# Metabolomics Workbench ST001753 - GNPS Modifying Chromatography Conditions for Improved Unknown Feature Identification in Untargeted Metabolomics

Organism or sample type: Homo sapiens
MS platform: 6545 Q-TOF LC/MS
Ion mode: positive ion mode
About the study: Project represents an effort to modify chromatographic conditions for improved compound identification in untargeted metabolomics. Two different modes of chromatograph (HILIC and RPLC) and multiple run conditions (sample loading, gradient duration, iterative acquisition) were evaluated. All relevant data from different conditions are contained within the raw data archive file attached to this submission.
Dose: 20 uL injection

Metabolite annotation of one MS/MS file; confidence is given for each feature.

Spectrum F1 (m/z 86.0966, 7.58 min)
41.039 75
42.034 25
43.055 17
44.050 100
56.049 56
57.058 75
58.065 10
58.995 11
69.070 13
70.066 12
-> Likely formula C5H11N ([M+H]+, ion C5H12N+).
Assigned peaks: 41.039: C3H5+ | 42.034: C2H4N+ | 44.050: C2H6N+ | 56.049: C3H6N+ | 58.065: C3H8N+ | 69.070: C5H9+ | 70.066: C4H8N+

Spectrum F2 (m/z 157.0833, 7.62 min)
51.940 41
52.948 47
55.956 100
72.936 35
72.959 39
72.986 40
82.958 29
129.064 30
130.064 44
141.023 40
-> No annotation.

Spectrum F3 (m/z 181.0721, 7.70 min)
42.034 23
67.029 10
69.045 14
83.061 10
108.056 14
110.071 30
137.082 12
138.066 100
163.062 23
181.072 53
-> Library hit: Theobromine; C7H8N4O2; [M+H]+; Cn1cnc2c1c(=O)[nH]c(=O)n2C. Compound class: Imidazopyrimidines.
Assigned peaks: 42.034: C2H4N+ | 67.029: C3H3N2+ | 69.045: C3H5N2+ | 83.061: C4H7N2+ | 108.056: C5H6N3+ | 110.071: C5H8N3+ | 137.082: C6H9N4+ | 138.066: C6H8N3O+ | 163.062: C7H7N4O+ | 181.072: C7H9N4O2+ precursor

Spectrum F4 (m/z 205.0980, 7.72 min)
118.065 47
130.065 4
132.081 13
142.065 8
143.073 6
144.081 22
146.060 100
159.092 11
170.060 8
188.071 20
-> Putatively Tryptophan (C11H12N2O2, [M+H]+): c12ccccc1[nH]cc2CC(N)C(=O)O. Compound class: Indoles and derivatives.
Assigned peaks: 118.065: C8H8N+ (piece *c1c[nH]c2ccccc12) | 130.065: C9H8N+ indolylmethyl (quinolinium) | 132.081: C9H10N+ (piece *Cc1c[nH]c2ccccc12) | 142.065: C10H8N+ | 144.081: C10H10N+ | 146.060: C9H8NO+ | 159.092: C10H11N2+ tryptophan immonium | 170.060: C11H8NO+ | 188.071: C11H10NO2+

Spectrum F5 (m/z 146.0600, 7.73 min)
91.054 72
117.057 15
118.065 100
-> Composition C9H8NO+; not identified further. Possibly formed in the source.
Assigned peaks: 91.054: C7H7+ | 117.057: C8H7N+• | 118.065: C8H8N+

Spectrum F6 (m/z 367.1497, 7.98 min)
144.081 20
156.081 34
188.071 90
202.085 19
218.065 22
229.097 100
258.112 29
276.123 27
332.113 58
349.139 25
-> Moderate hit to 1-beta-D-Glucopyranosyl-L-tryptophan, NC(Cc1cn(C2OC(CO)C(O)C(O)C2O)c2ccccc12)C(=O)O; C17H22N2O7 as [M+H]+. The formula is firmer than the structure. Compound class: Nucleoside and nucleotide analogues.
Assigned peaks: 144.081: C10H10N+ | 156.081: C11H10N+ | 188.071: C11H10NO2+ | 218.065: C8H12NO6+ | 229.097: C13H13N2O2+ | 258.112: C15H16NO3+ | 276.123: C15H18NO4+ | 332.113: C17H18NO6+

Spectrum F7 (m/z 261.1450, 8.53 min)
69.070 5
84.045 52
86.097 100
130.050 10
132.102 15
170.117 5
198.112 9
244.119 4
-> Putatively gamma-Glutamylleucine (C11H20N2O5, [M+H]+): CC(C)CC(NC(=O)CCC(N)C(=O)O)C(=O)O Regioisomers cannot be ruled out by MS2. Belongs to Carboxylic acids and derivatives.
Assigned peaks: 84.045: C4H6NO+ | 86.097: C5H12N+ | 130.050: C5H8NO3+ | 132.102: C6H14NO2+ | 170.117: C9H16NO2+ | 198.112: C10H16NO3+ | 244.119: C11H18NO5+

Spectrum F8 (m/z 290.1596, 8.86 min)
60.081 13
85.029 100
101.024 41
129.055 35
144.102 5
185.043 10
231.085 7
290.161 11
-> [M+H]+ of CAR 6:1;O2, C13H23NO6 (rule-based lipid annotation).
Assigned peaks: 60.081: C3H10N+ | 85.029: C4H5O2+ | 101.024: C4H5O3+ | 129.055: C6H9O3+ | 144.102: C7H14NO2+ | 290.161: C13H24NO6+ precursor

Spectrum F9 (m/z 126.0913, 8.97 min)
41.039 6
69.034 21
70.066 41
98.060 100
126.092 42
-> Composition C7H12NO+; not identified further. Possibly formed in the source.
Assigned peaks: 41.039: C3H5+ | 69.034: C4H5O+ | 70.066: C4H8N+ | 98.060: C5H8NO+ | 126.092: C7H12NO+ precursor

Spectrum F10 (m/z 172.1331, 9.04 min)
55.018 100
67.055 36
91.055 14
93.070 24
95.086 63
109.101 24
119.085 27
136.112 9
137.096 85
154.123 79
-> C9H17NO2, seen as [M+H]+. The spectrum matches gabapentin, C1CCCC(CN)(CC(=O)O)C1 (MSI level 2). Class: Carboxylic acids and derivatives.
Assigned peaks: 55.018: C3H3O+ | 67.055: C5H7+ | 91.055: C7H7+ | 93.070: C7H9+ | 95.086: C7H11+ | 109.101: C8H13+ | 119.085: C9H11+ | 136.112: C9H14N+ | 137.096: C9H13O+ | 154.123: C9H16NO+

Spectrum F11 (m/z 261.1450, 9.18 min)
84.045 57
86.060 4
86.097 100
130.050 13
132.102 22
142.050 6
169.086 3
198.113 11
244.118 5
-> [M+H]+ of gamma-Glutamylleucine (C11H20N2O5); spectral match. CC(C)CC(NC(=O)CCC(N)C(=O)O)C(=O)O No standard was run, so an isomer is possible. Compound class: Carboxylic acids and derivatives.
Assigned peaks: 84.045: C4H6NO+ | 86.060: C4H8NO+ | 86.097: C5H12N+ | 130.050: C5H8NO3+ | 132.102: C6H14NO2+ | 142.050: C6H8NO3+ | 169.086: C9H13O3+ | 198.113: C10H16NO3+ | 244.118: C11H18NO5+

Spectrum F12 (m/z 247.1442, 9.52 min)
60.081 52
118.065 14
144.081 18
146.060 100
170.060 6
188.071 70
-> [M+H]+ of Hypaphorine (C14H18N2O2); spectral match. C[N+](C)(C)C(Cc1c[nH]c2ccccc12)C(=O)[O-]. Belongs to Organic acids and derivatives > Carboxylic acids and derivatives.
Assigned peaks: 60.081: C3H10N+ protonated trimethylamine | 118.065: C8H8N+ (piece *c1c[nH]c2ccccc12) | 144.081: C10H10N+ | 146.060: C9H8NO+ | 170.060: C11H8NO+ | 188.071: C11H10NO2+

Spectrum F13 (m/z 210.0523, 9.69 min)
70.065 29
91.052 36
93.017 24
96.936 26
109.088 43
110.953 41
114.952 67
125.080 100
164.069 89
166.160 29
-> No annotation.

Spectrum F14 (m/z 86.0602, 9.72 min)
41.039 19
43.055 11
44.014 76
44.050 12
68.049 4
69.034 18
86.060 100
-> Likely formula C4H7NO ([M+H]+, ion C4H8NO+).
Assigned peaks: 41.039: C3H5+ | 43.055: C3H7+ | 44.014: CH2NO+ | 44.050: C2H6N+ | 68.049: C4H6N+ | 69.034: C4H5O+ | 86.060: C4H8NO+ precursor

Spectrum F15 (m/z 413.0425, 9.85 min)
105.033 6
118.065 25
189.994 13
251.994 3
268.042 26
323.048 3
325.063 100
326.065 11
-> No confident match or formula.

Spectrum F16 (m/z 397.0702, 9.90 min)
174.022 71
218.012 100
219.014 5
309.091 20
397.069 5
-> Unassigned.

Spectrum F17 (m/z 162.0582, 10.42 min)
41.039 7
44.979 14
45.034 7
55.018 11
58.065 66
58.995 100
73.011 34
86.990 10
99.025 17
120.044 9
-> Likely formula C6H11NO2S ([M+H]+, ion C6H12NO2S+). Class: Carboxylic acids and derivatives.
Ranked candidates for C6H11NO2S [M+H]+: CC1(C)NC(C(=O)O)CS1, p=0.29 | 2-ethyl-1,3-thiazolidine-4-carboxylic acid, CCC1NC(C(=O)O)CS1, p=0.24 | 6-methylthiomorpholine-3-carboxylic acid, CC1CNC(C(=O)O)CS1, p=0.04 | something else, p=0.43
Assigned peaks: 41.039: C3H5+ | 44.979: CHS+ | 45.034: C2H5O+ | 55.018: C3H3O+ | 58.065: C3H8N+ | 58.995: C2H3S+ | 73.011: C3H5S+ | 86.990: C3H3OS+ | 99.025: C5H7S+

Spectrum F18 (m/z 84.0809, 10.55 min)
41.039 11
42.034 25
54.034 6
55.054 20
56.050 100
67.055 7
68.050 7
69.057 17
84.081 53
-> Composition C5H10N+; not identified further.
Assigned peaks: 41.039: C3H5+ | 42.034: C2H4N+ | 54.034: C3H4N+ | 55.054: C4H7+ | 56.050: C3H6N+ | 67.055: C5H7+ | 68.050: C4H6N+ | 84.081: C5H10N+ precursor

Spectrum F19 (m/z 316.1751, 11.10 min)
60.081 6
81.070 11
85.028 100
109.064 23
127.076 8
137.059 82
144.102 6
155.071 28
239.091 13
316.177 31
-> Level 3: CAR 8:2;O2 | C15H25NO6 | [M+H]+.
Assigned peaks: 60.081: C3H10N+ | 81.070: C6H9+ | 85.028: C4H5O2+ | 109.064: C7H9O+ | 127.076: C7H11O2+ | 137.059: C8H9O2+ | 144.102: C7H14NO2+ | 155.071: C8H11O3+ | 239.091: C12H15O5+ | 316.177: C15H26NO6+ precursor

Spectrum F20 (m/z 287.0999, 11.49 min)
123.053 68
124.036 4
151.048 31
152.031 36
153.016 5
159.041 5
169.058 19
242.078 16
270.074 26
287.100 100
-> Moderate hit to Phenylacetylglutamine, C(CC(N)=O)C(NC(=O)Cc1ccccc1)C(=O)O; C13H16N2O4 as [M+Na]+. The formula is firmer than the structure. (Carboxylic acids and derivatives).
Assigned peaks: 123.053: C4H8N2NaO+ | 151.048: C5H8N2NaO2+ | 152.031: C5H7NNaO3+ | 169.058: C5H10N2NaO3+ | 270.074: C13H13NNaO4+ | 287.100: C13H16N2NaO4+ precursor

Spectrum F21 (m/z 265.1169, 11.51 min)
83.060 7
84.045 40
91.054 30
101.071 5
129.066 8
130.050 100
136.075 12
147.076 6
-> Neutral formula C13H16N2O4 ([M+H]+); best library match Phenylacetylglutamine, SMILES NC(=O)CCC(NC(=O)Cc1ccccc1)C(=O)O. Compound class: Organic acids and derivatives / Carboxylic acids and derivatives.
Assigned peaks: 83.060: C4H7N2+ | 84.045: C4H6NO+ | 91.054: C7H7+ benzyl/tropylium | 101.071: C4H9N2O+ | 129.066: C5H9N2O2+ | 130.050: C5H8NO3+ (piece *C(CCC(N)=O)C(=O)O) | 136.075: C8H10NO+ (piece *NC(=O)Cc1ccccc1) | 147.076: C5H11N2O3+ (piece *NC(CCC(N)=O)C(=O)O)

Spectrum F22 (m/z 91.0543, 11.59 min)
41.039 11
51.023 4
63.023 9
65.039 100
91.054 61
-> Composition C7H7+; not identified further.
Assigned peaks: 41.039: C3H5+ | 63.023: C5H3+ | 65.039: C5H5+ | 91.054: C7H7+ precursor

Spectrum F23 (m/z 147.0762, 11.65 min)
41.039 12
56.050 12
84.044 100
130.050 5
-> Best structure, with high confidence: Glutamine, NC(=O)CCC(N)C(=O)O (C5H10N2O3, [M+H]+). Class: Carboxylic acids and derivatives.
Ranked candidates for C5H10N2O3 [M+H]+: Glutamine, NC(=O)CCC(N)C(=O)O, p=0.94 | something else, p=0.06
Assigned peaks: 41.039: C3H5+ | 56.050: C3H6N+ | 84.044: C4H6NO+ | 130.050: C5H8NO3+

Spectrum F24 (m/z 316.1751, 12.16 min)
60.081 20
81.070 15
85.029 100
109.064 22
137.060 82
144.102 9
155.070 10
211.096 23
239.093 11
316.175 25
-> acylcarnitine; CAR 8:2;O2; C15H25NO6; [M+H]+.
Assigned peaks: 60.081: C3H10N+ | 81.070: C6H9+ | 85.029: C4H5O2+ | 109.064: C7H9O+ | 137.060: C8H9O2+ | 144.102: C7H14NO2+ | 155.070: C8H11O3+ | 211.096: C11H15O4+ | 316.175: C15H26NO6+ precursor

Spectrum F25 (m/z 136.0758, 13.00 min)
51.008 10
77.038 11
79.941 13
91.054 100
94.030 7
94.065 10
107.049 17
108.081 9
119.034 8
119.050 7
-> Composition C8H10NO+; not identified further.
Assigned peaks: 77.038: C6H5+ | 91.054: C7H7+ | 94.065: C6H8N+ | 107.049: C7H7O+ | 108.081: C7H10N+ | 119.050: C8H7O+

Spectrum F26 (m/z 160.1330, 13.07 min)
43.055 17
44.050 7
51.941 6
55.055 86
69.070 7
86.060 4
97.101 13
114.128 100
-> Composition C8H18NO2+; not identified further. Class: Carboxylic acids and derivatives.
Assigned peaks: 43.055: C3H7+ | 44.050: C2H6N+ | 55.055: C4H7+ | 69.070: C5H9+ | 86.060: C4H8NO+ | 97.101: C7H13+ | 114.128: C7H16N+

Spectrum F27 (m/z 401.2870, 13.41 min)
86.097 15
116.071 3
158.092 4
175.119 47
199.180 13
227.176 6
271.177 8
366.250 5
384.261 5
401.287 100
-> [M+H]+ of C18H36N6O4: isoleucylleucylarginine, CCC(C)C(N)C(=O)NC(CC(C)C)C(=O)NC(CCCN=C(N)N)C(=O)O, or an isomer much like it. Class: Polypeptides.
Ranked candidates for C18H36N6O4 [M+H]+: leucylleucylarginine, CC(C)CC(N)C(=O)NC(CC(C)C)C(=O)NC(CCCN=C(N)N)C(=O)O, p=0.30 | isoleucylleucylarginine, CCC(C)C(N)C(=O)NC(CC(C)C)C(=O)NC(CCCN=C(N)N)C(=O)O, p=0.04 | leucylisoleucylarginine, CCC(C)C(NC(=O)C(N)CC(C)C)C(=O)NC(CCCN=C(N)N)C(=O)O, p=0.03 | something else, p=0.63
Assigned peaks: 86.097: C5H12N+ | 116.071: C5H10NO2+ | 158.092: C6H12N3O2+ | 175.119: C6H15N4O2+ | 199.180: C11H23N2O+ | 227.176: C12H23N2O2+ | 271.177: C12H23N4O3+ | 366.250: C18H32N5O3+ | 384.261: C18H34N5O4+ | 401.287: C18H37N6O4+ precursor

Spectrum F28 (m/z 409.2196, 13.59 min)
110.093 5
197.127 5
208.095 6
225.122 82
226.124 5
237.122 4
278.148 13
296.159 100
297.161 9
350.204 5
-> No annotation.

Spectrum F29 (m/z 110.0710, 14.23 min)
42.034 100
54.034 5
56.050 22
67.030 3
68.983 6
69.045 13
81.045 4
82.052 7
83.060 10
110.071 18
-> Likely formula C5H7N3 ([M+H]+, ion C5H8N3+).
Assigned peaks: 42.034: C2H4N+ | 54.034: C3H4N+ | 56.050: C3H6N+ | 69.045: C3H5N2+ | 81.045: C4H5N2+ | 83.060: C4H7N2+ | 110.071: C5H8N3+ precursor

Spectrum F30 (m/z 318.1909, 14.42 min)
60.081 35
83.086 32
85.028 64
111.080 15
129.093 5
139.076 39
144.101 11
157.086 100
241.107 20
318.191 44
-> [M+H]+ of CAR 8:1;O2, C15H27NO6 (rule-based lipid annotation).
Assigned peaks: 60.081: C3H10N+ | 83.086: C6H11+ | 85.028: C4H5O2+ | 111.080: C7H11O+ | 139.076: C8H11O2+ | 144.101: C7H14NO2+ | 157.086: C8H13O3+ | 241.107: C12H17O5+ | 318.191: C15H28NO6+ precursor

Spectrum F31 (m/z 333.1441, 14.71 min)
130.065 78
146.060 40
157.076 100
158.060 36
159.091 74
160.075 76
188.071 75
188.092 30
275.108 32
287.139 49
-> Likely formula C17H20N2O5 ([M+H]+, ion C17H21N2O5+).
Assigned peaks: 130.065: C9H8N+ | 146.060: C9H8NO+ | 157.076: C10H9N2+ | 158.060: C10H8NO+ | 159.091: C10H11N2+ | 160.075: C10H10NO+ | 188.071: C11H10NO2+ | 188.092: C8H14NO4+ | 287.139: C16H19N2O3+

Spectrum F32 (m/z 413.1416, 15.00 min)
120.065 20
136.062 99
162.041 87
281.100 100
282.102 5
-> Level 2: N6-Threonylcarbamoyladenosine | C15H20N6O8 | [M+H]+ | CC(O)C(NC(=O)Nc1ncnc2c1ncn2C1OC(CO)C(O)C1O)C(=O)O. Class: Nucleosides, nucleotides, and analogues / Purine nucleosides.
Assigned peaks: 120.065: C4H10NO3+ (piece *NC(C(=O)O)C(C)O) | 136.062: C5H6N5+ protonated adenine | 162.041: C6H4N5O+ | 281.100: C10H13N6O4+ (piece *n1cnc2c(NC(=O)NC(C(=O)O)C(C)O)ncnc21)

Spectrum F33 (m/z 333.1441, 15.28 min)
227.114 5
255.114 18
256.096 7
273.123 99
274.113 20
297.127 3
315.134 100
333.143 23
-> Composition C17H21N2O5+; not identified further.
Ranked candidates for C17H20N2O5 [M+H]+: CC1=C(CCC(=O)O)C(=O)NC1=Cc1[nH]cc(CCC(=O)O)c1C (in silico), p=0.06 | CCC1=C(C)C(=O)NC1=Cc1[nH]c(C(=O)O)c(CCC(=O)O)c1C, p=0.05 | something else, p=0.89
Assigned peaks: 256.096: C15H14NO3+ | 273.123: C15H17N2O3+ | 315.134: C17H19N2O4+ | 333.143: C17H21N2O5+ precursor

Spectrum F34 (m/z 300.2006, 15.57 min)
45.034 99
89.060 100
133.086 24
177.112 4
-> Best structure, with high confidence: Hexaethylene glycol, OCCOCCOCCOCCOCCOCCO (C12H26O7, [M+NH4]+).
Ranked candidates for C12H26O7 [M+NH4]+: Hexaethylene glycol, OCCOCCOCCOCCOCCOCCO, p=0.91 | something else, p=0.09
Assigned peaks: 45.034: C2H5O+ | 89.060: C4H9O2+ (piece *CCOCCO) | 133.086: C6H13O3+ (piece *CCOCCOCCO)

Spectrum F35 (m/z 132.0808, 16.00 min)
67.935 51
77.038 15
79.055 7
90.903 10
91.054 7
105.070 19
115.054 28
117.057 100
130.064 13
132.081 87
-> Composition C9H10N+; not identified further.
Assigned peaks: 77.038: C6H5+ | 79.055: C6H7+ | 91.054: C7H7+ | 105.070: C8H9+ | 115.054: C9H7+ | 117.057: C8H7N+• | 132.081: C9H10N+ precursor

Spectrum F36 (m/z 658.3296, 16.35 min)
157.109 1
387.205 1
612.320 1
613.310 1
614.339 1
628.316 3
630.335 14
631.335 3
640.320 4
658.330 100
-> No annotation.

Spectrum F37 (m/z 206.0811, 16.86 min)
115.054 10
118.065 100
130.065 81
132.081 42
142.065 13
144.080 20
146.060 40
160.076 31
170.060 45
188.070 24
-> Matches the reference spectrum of Indolelactic acid. Formula C11H11NO3, ion [M+H]+, structure O=C(O)C(O)Cc1c[nH]c2ccccc12. Belongs to Indoles and derivatives.
Assigned peaks: 115.054: C9H7+ | 118.065: C8H8N+ (piece *c1c[nH]c2ccccc12) | 130.065: C9H8N+ indolylmethyl (quinolinium) | 132.081: C9H10N+ (piece *Cc1c[nH]c2ccccc12) | 142.065: C10H8N+ | 144.080: C10H10N+ | 146.060: C9H8NO+ | 160.076: C10H10NO+ | 170.060: C11H8NO+ | 188.070: C11H10NO2+

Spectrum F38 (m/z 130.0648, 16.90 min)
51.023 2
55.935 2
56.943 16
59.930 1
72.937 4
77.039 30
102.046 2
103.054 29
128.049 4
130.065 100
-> Composition C9H8N+; not identified further. Possibly formed in the source.
Assigned peaks: 51.023: C4H3+ | 77.039: C6H5+ | 103.054: C8H7+ | 130.065: C9H8N+ precursor
